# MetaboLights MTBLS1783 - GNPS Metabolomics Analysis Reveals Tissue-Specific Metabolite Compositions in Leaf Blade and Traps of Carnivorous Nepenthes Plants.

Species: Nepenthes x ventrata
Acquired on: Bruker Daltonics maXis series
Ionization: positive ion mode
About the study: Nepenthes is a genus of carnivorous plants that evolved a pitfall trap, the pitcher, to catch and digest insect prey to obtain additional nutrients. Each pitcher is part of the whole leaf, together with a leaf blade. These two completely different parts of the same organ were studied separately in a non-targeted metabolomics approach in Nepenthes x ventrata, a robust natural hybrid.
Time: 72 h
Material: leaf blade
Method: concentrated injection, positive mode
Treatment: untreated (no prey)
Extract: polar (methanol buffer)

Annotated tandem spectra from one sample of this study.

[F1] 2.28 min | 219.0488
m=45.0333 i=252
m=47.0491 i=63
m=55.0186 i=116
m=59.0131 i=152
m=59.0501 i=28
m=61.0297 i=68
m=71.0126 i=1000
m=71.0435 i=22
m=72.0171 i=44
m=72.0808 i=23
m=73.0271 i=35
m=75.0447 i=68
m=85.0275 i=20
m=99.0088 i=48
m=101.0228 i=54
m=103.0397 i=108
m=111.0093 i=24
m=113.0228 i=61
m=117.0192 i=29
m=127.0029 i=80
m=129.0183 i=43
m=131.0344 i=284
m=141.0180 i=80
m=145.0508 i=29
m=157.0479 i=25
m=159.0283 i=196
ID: Ion C8H11O7+, likely [M+H]+ of C8H10O7; structure open.
Possible structures for C8H10O7 [M+H]+ (probability): dimethyl (2S,3S)-3-hydroxy-5-oxooxolane-2,3-dicarboxylate, COC(=O)C1OC(=O)CC1(O)C(=O)OC (in silico): 0.07; COC(=O)C(O)C1OC(=O)C(OC)=C1O (in silico): 0.03; something else: 0.90
Peak formulas, by exact mass: 159.0283: C6H7O5+ (loss of C2H4O2); 141.0180: C6H5O4+ (loss of C2H6O3); 131.0344: C5H7O4+ (loss of C3H4O3); 129.0183: C5H5O4+ (loss of C3H6O3); 127.0029: C5H3O4+ (loss of C3H8O3); 113.0228: C5H5O3+; 101.0228: C4H5O3+; 75.0447: C3H7O2+; 71.0126: C3H3O2+; 59.0131: C2H3O2+; 47.0491: C2H7O+; 45.0333: C2H5O+

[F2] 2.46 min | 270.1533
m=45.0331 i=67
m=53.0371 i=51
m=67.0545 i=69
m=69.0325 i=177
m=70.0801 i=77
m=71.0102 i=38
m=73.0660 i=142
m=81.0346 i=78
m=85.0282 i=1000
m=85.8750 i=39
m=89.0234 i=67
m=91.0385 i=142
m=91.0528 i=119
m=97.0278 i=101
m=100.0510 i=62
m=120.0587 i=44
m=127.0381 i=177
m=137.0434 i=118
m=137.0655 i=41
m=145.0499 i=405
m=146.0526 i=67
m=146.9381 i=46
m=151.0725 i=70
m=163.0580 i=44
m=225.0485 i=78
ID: Ion C10H24NO7+, likely [M+NH4]+ of C10H20O7; structure open.
Possible structures for C10H20O7 [M+NH4]+ (probability): 2,3-Butanediol glucoside, CC(O)C(C)OC1OC(CO)C(O)C(O)C1O: 0.08; 2-(3-hydroxybutoxy)-6-(hydroxymethyl)oxane-3,4,5-triol, CC(O)CCOC1OC(CO)C(O)C(O)C1O: 0.05; something else: 0.87
Peak formulas, by exact mass: 145.0499: C6H9O4+; 137.0434: C4H9O5+; 127.0381: C6H7O3+; 97.0278: C5H5O2+; 91.0385: C3H7O3+; 89.0234: C3H5O3+; 85.0282: C4H5O2+; 69.0325: C4H5O+; 67.0545: C5H7+; 45.0331: C2H5O+

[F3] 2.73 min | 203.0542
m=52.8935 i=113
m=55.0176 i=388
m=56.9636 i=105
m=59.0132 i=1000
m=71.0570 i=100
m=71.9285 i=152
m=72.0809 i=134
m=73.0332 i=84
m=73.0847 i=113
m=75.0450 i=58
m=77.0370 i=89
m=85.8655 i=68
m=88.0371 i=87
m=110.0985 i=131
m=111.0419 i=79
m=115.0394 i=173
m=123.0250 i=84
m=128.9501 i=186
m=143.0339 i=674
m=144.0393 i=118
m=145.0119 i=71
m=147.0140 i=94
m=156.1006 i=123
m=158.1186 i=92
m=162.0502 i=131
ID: The ion is C8H11O6+.
Peak formulas, by exact mass: 145.0119: C5H5O5+ (loss of C3H6O); 143.0339: C6H7O4+ (loss of C2H4O2); 115.0394: C5H7O3+ (loss of C3H4O3); 59.0132: C2H3O2+; 55.0176: C3H3O+

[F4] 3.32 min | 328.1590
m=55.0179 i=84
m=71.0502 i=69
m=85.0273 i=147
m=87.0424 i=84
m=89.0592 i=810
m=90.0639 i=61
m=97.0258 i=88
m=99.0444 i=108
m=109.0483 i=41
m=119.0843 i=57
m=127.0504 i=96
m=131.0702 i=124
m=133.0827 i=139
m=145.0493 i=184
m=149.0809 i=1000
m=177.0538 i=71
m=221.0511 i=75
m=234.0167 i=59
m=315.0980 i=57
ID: Ion C12H26NO9+, likely [M+NH4]+ of C12H22O9; structure open.
Peak formulas, by exact mass: 177.0538: C10H9O3+; 149.0809: C6H13O4+; 145.0493: C6H9O4+; 131.0702: C6H11O3+; 119.0843: C9H11+; 109.0483: C3H9O4+; 99.0444: C5H7O2+; 89.0592: C4H9O2+; 85.0273: C4H5O2+; 55.0179: C3H3O+

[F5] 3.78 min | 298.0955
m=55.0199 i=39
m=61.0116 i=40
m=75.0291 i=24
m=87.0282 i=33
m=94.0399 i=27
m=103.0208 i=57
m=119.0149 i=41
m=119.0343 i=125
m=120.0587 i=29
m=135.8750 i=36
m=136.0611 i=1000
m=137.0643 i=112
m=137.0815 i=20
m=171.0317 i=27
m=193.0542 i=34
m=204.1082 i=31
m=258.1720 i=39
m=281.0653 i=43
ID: Ion C11H16N5O3S+, likely [M+H]+ of C11H15N5O3S; structure open.
Possible structures for C11H15N5O3S [M+H]+ (probability): 5'-methylthioadenosine, CSCC1OC(n2cnc3c(N)ncnc32)C(O)C1O: 0.30; something else: 0.70
Peak formulas, by exact mass: 136.0611: C5H6N5+; 119.0343: C5H3N4+; 119.0149: C4H7O2S+; 103.0208: C4H7OS+

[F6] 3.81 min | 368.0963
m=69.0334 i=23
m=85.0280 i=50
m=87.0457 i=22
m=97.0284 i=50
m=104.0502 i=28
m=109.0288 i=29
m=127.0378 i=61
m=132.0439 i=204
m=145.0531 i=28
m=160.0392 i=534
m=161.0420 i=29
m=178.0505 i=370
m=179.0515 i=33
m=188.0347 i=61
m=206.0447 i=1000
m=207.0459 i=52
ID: Ion C16H18NO9+, likely [M+H]+ of C16H17NO9; structure open.
Possible structures for C16H17NO9 [M+H]+ (probability): Xanthurenate-8-O-glucoside, O=C(O)c1cc(O)c2cccc(OC3OC(CO)C(O)C(O)C3O)c2n1: 0.16; something else: 0.84
Peak formulas, by exact mass: 206.0447: C10H8NO4+; 160.0392: C9H6NO2+; 132.0439: C8H6NO+; 127.0378: C6H7O3+; 97.0284: C5H5O2+; 85.0280: C4H5O2+

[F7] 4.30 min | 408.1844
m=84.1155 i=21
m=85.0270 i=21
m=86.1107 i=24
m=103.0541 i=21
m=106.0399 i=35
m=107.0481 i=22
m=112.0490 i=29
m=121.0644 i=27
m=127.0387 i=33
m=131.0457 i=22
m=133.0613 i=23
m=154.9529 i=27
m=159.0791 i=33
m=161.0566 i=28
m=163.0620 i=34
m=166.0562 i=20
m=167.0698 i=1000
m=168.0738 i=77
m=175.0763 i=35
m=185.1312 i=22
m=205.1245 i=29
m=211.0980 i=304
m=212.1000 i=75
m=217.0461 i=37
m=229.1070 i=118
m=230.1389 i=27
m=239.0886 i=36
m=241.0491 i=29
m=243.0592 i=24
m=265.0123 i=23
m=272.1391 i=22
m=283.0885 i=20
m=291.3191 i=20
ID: The ion is C17H30NO10+.
Peak formulas, by exact mass: 229.1070: C11H17O5+; 211.0980: C14H13NO+•; 167.0698: C9H11O3+

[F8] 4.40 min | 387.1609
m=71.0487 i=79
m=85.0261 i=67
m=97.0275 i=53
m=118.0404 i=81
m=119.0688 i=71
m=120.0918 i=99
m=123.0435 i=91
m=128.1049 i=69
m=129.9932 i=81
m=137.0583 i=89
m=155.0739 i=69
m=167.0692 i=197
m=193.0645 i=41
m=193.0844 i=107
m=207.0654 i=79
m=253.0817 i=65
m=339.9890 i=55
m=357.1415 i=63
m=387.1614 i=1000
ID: Ion C16H28NaO9+, likely [M+Na]+ of C16H28O9; structure open. Another ion of the same compound would help confirm this.
Peak formulas, by exact mass: 387.1614: C16H28NaO9+ (precursor); 193.0844: C11H13O3+; 193.0645: C14H9O+; 167.0692: C9H11O3+; 137.0583: C8H9O2+; 123.0435: C7H7O2+; 119.0688: C5H11O3+; 118.0404: C8H6O+•; 97.0275: C5H5O2+; 85.0261: C2H6NaO2+; 71.0487: C4H7O+

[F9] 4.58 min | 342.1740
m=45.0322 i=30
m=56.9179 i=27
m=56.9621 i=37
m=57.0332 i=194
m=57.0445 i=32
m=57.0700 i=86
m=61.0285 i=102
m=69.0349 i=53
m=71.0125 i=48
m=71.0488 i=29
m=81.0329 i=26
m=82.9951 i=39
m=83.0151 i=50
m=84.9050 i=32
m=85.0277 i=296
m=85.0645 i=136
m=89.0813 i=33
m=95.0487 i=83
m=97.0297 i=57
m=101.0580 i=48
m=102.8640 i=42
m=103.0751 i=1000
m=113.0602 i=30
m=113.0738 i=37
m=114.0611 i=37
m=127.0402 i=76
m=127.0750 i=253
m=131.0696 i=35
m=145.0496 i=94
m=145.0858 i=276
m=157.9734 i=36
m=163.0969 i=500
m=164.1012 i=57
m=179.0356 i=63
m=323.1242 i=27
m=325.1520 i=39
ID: Ion C13H28NO9+, likely [M+NH4]+ of C13H24O9; structure open.
Peak formulas, by exact mass: 145.0858: C7H13O3+; 145.0496: C6H9O4+; 127.0750: C7H11O2+; 103.0751: C5H11O2+; 95.0487: C6H7O+; 85.0645: C5H9O+; 85.0277: C4H5O2+; 71.0125: C3H3O2+; 61.0285: C2H5O2+; 57.0700: C4H9+; 57.0332: C3H5O+

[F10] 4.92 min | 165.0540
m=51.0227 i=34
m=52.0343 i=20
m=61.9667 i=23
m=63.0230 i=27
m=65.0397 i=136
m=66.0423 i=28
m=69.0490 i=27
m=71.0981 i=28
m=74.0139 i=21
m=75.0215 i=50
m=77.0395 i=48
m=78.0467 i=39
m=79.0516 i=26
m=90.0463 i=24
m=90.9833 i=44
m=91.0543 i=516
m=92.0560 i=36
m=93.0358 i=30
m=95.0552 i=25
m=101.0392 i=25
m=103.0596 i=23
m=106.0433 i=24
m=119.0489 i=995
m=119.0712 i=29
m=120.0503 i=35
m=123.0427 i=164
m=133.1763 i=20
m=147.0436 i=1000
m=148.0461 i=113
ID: The ion is C9H9O3+.
Peak formulas, by exact mass: 147.0436: C9H7O2+ (loss of H2O); 123.0427: C7H7O2+ (loss of C2H2O); 119.0489: C8H7O+ (loss of CH2O2); 91.0543: C7H7+ (loss of C2H2O3)

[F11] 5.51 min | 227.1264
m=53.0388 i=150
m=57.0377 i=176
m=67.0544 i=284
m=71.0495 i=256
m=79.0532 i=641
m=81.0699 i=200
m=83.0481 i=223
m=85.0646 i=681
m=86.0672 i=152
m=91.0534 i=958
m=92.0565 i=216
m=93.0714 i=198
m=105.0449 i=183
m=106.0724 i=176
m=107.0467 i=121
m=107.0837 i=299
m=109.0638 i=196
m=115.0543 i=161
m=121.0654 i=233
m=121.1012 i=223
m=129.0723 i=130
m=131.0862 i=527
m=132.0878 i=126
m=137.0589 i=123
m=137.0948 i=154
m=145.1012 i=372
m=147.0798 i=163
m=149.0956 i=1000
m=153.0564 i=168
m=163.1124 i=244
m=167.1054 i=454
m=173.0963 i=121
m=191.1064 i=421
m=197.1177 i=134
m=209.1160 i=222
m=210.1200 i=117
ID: The ion is C12H19O4+.
Peak formulas, by exact mass: 209.1160: C12H17O3+ (loss of H2O); 191.1064: C12H15O2+ (loss of 2 H2O); 173.0963: C12H13O+ (loss of 3 H2O); 167.1054: C10H15O2+ (loss of C2H4O2); 149.0956: C10H13O+ (loss of C2H6O3); 147.0798: C10H11O+ (loss of C2H8O3); 145.1012: C11H13+ (loss of CH6O4); 137.0948: C9H13O+ (loss of C3H6O3); 137.0589: C8H9O2+ (loss of C4H10O2); 121.1012: C9H13+; 115.0543: C9H7+; 109.0638: C7H9O+; 91.0534: C7H7+; 85.0646: C5H9O+; 83.0481: C5H7O+; 81.0699: C6H9+; 79.0532: C6H7+; 71.0495: C4H7O+; 67.0544: C5H7+; 53.0388: C4H5+

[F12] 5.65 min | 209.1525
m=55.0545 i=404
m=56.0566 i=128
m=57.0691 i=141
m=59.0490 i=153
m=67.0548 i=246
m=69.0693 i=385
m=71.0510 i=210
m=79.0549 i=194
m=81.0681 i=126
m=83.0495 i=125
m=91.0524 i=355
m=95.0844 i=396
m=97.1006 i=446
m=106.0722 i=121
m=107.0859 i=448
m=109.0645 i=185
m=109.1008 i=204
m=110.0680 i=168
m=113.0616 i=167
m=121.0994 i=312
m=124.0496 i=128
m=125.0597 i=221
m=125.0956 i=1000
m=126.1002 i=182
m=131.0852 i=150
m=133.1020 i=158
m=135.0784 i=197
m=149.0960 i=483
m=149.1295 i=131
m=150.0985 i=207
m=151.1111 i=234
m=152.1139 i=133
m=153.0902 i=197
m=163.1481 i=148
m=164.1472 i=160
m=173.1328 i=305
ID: The ion is C13H21O2+.
Peak formulas, by exact mass: 173.1328: C13H17+ (loss of 2 H2O); 163.1481: C12H19+ (loss of CH2O2); 153.0902: C9H13O2+ (loss of C4H8); 151.1111: C10H15O+ (loss of C3H6O); 149.0960: C10H13O+ (loss of C3H8O); 131.0852: C10H11+ (loss of C3H10O2); 125.0956: C8H13O+ (loss of C5H8O); 125.0597: C7H9O2+ (loss of C6H12); 109.1008: C8H13+; 109.0645: C7H9O+; 107.0859: C8H11+; 97.1006: C7H13+; 95.0844: C7H11+; 83.0495: C5H7O+; 69.0693: C5H9+; 67.0548: C5H7+; 59.0490: C3H7O+; 57.0691: C4H9+; 55.0545: C4H7+

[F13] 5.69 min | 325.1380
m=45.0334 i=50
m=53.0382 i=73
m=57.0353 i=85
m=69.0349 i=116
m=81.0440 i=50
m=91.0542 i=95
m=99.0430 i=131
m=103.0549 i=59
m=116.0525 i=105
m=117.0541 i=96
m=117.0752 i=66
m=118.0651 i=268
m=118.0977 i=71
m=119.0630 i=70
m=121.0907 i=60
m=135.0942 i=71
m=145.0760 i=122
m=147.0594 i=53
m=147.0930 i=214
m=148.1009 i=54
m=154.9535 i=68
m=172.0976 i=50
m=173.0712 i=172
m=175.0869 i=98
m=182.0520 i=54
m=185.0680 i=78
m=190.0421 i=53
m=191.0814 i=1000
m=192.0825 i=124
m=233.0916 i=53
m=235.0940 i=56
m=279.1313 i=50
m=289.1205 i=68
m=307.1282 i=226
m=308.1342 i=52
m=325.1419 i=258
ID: Ion C15H21N2O6+, likely [M+H]+ of C15H20N2O6; structure open.
Possible structures for C15H20N2O6 [M+H]+ (probability): Quinoxalinedione + 2Methyl +, Cc1cc2[nH]c(=O)c(=O)n(CC(O)C(O)C(O)CO)c2cc1C: 0.43; Cc1cc2[nH]c(=O)c(=O)n(C(O)C(O)C(O)CCO)c2cc1C (in silico): 0.07; something else: 0.50
Peak formulas, by exact mass: 325.1419: C15H21N2O6+ (precursor); 307.1282: C15H19N2O5+ (loss of H2O); 233.0916: C12H13N2O3+ (loss of C3H8O3); 191.0814: C10H11N2O2+; 173.0712: C10H9N2O+; 145.0760: C9H9N2+; 118.0651: C8H8N+; 117.0541: C5H9O3+; 99.0430: C5H7O2+; 91.0542: C7H7+; 81.0440: C4H5N2+; 53.0382: C4H5+; 45.0334: C2H5O+

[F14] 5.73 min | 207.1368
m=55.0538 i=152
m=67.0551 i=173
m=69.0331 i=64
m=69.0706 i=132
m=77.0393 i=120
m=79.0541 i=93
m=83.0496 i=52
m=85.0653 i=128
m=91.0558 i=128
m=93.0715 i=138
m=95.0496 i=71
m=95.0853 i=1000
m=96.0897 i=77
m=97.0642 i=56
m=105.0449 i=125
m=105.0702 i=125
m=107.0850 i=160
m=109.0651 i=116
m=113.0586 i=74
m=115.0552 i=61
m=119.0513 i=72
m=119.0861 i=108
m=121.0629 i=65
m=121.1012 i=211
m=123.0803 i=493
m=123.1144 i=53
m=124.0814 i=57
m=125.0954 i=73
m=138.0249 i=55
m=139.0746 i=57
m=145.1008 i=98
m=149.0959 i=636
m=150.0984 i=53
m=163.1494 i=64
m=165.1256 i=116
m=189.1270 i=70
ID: The ion is C13H19O2+.
Possible structures for C13H18O2 [M+H]+ (probability): 4-Oxo-b-ionone, CC(=O)C=CC1=C(C)C(=O)CCC1(C)C: 0.08; 3,5,5-trimethyl-4-[(E)-3-oxobut-1-enyl]cyclohex-2-en-1-one, CC(=O)C=CC1C(C)=CC(=O)CC1(C)C: 0.05; something else: 0.87
Peak formulas, by exact mass: 189.1270: C13H17O+ (loss of H2O); 149.0959: C10H13O+ (loss of C3H6O); 145.1008: C11H13+ (loss of C2H6O2); 139.0746: C8H11O2+ (loss of C5H8); 125.0954: C8H13O+ (loss of C5H6O); 123.0803: C8H11O+ (loss of C5H8O); 121.1012: C9H13+ (loss of C4H6O2); 113.0586: C6H9O2+ (loss of C7H10); 109.0651: C7H9O+ (loss of C6H10O); 107.0850: C8H11+; 105.0702: C8H9+; 97.0642: C6H9O+; 95.0853: C7H11+; 95.0496: C6H7O+; 85.0653: C5H9O+; 83.0496: C5H7O+; 79.0541: C6H7+; 69.0706: C5H9+; 69.0331: C4H5O+; 55.0538: C4H7+

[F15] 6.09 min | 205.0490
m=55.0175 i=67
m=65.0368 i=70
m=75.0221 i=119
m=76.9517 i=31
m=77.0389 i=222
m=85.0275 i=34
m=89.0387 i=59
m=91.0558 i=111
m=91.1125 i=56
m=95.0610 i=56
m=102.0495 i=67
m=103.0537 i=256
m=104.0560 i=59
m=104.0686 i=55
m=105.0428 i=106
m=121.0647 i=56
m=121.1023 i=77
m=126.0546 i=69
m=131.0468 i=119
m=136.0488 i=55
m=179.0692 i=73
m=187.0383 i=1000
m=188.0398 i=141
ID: Ion C11H9O4+, likely [M+H]+ of C11H8O4; structure open.
Peak formulas, by exact mass: 187.0383: C11H7O3+ (loss of H2O); 121.0647: C8H9O+ (loss of C3O3); 103.0537: C8H7+; 89.0387: C7H5+; 77.0389: C6H5+; 55.0175: C3H3O+

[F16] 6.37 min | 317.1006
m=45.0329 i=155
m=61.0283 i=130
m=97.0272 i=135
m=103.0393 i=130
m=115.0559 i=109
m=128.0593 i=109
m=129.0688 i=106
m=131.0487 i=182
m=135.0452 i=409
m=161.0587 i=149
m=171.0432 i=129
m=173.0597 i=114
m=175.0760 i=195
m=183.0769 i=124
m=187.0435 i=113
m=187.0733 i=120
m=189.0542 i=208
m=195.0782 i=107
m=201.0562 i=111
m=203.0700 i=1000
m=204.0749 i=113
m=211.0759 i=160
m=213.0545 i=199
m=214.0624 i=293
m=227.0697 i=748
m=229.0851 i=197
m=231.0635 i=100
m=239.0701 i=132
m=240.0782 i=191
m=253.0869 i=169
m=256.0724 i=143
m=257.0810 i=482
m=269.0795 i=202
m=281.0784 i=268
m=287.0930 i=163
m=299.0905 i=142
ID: Ion C17H17O6+, likely [M+H]+ of C17H16O6; structure open.
Peak formulas, by exact mass: 299.0905: C17H15O5+ (loss of H2O); 281.0784: C17H13O4+ (loss of 2 H2O); 269.0795: C16H13O4+ (loss of CH4O2); 257.0810: C15H13O4+ (loss of C2H4O2); 256.0724: C15H12O4+•; 240.0782: C15H12O3+•; 239.0701: C15H11O3+ (loss of C2H6O3); 231.0635: C13H11O4+ (loss of C4H6O2); 229.0851: C14H13O3+ (loss of C3H4O3); 227.0697: C14H11O3+ (loss of C3H6O3); 214.0624: C13H10O3+•; 213.0545: C13H9O3+; 203.0700: C12H11O3+; 189.0542: C11H9O3+; 173.0597: C11H9O2+; 171.0432: C11H7O2+; 161.0587: C10H9O2+; 131.0487: C9H7O+; 129.0688: C10H9+; 103.0393: C4H7O3+; 97.0272: C5H5O2+; 61.0283: C2H5O2+; 45.0329: C2H5O+

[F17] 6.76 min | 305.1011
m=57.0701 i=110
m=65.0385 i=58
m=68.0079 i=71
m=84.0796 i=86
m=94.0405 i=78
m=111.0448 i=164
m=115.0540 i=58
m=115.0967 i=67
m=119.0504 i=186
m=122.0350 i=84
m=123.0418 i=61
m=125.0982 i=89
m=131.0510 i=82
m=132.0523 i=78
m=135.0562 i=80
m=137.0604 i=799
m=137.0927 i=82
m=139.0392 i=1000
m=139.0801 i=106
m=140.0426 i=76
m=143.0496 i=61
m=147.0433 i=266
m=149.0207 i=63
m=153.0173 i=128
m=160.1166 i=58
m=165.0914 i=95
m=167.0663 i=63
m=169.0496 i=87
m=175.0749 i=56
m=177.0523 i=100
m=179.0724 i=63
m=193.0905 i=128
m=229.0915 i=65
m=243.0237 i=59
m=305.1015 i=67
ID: Ion C16H17O6+, likely [M+H]+ of C16H16O6; structure open.
Possible structures for C16H16O6 [M+H]+ (probability): Symplocosidin, COc1cc(C2Oc3cc(O)cc(O)c3CC2O)ccc1O: 0.25; Meciadanol, COC1Cc2c(O)cc(O)cc2OC1c1ccc(O)c(O)c1: 0.17; 3-Methyl-epicatechin, CC1(O)Cc2c(O)cc(O)cc2OC1c1ccc(O)c(O)c1: 0.10; 4'-O-Methylcatechin, COc1ccc(C2Oc3cc(O)cc(O)c3CC2O)cc1O: 0.09; Cc1c(O)cc(C2Oc3cc(O)cc(O)c3CC2O)cc1O: 0.08; something else: 0.31
Peak formulas, by exact mass: 305.1015: C16H17O6+ (precursor); 175.0749: C11H11O2+; 169.0496: C8H9O4+; 153.0173: C7H5O4+; 147.0433: C9H7O2+; 143.0496: C10H7O+; 139.0392: C7H7O3+; 115.0540: C9H7+; 65.0385: C5H5+; 57.0701: C4H9+

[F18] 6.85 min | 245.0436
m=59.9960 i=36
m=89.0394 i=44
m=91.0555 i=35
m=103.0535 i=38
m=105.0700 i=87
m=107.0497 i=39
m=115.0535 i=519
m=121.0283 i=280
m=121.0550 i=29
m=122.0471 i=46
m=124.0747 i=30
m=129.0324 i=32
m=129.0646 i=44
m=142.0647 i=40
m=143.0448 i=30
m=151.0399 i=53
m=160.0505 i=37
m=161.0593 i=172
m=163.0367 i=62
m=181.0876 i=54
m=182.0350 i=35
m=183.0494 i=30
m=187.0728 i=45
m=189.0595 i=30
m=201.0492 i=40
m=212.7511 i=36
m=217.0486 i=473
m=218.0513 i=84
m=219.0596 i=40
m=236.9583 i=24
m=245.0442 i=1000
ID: The ion is C13H9O5+. Possibly formed in the source.
Peak formulas, by exact mass: 245.0442: C13H9O5+ (precursor); 217.0486: C12H9O4+ (loss of CO); 161.0593: C10H9O2+ (loss of C3O3); 129.0324: C9H5O+; 121.0283: C7H5O2+; 115.0535: C9H7+
